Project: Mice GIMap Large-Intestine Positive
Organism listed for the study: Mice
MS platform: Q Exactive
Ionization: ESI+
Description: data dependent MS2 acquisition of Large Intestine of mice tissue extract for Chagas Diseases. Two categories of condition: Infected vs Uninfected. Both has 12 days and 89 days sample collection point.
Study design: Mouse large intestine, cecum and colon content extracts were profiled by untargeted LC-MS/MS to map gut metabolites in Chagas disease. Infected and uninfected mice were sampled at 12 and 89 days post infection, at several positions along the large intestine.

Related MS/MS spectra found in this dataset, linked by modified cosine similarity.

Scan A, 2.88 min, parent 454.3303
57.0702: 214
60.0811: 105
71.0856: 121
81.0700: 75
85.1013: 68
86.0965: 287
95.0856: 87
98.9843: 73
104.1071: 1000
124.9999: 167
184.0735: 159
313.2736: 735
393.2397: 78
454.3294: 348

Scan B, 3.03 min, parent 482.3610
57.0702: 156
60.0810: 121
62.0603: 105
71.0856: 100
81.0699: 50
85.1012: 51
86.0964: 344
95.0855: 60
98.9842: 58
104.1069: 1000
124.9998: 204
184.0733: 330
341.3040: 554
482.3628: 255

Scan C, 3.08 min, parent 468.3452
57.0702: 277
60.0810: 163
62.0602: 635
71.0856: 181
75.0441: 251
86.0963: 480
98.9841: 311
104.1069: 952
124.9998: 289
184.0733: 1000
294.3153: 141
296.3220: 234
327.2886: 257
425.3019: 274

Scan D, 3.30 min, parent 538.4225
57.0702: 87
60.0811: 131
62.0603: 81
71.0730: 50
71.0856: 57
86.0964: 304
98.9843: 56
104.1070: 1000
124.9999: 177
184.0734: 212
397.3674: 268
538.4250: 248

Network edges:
B to D: +56.0615, +C4H8
A to B: +28.0307, +C2H4
C to B: +14.0158, +CH2

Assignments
B: Marker ions: 184.0733 phosphocholine head group, 104.1069 choline. [M+H]+ of C24H52NO6P. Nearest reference: LPC O-16:0; the fit is partial. Belongs to ether lysophosphatidylcholine.
D: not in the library; C28H60NO6P as [M+H]+, related to B by +C4H8. Reads as C4H8 more (longer chain).
A: analog of B with -C2H4: C22H48NO6P as [M+H]+ (level 3). Reads as C2H4 fewer (chain two carbons shorter).
C: Ion formula C23H51NO6P+; adduct and structure open. Class: Glycerophospholipids.
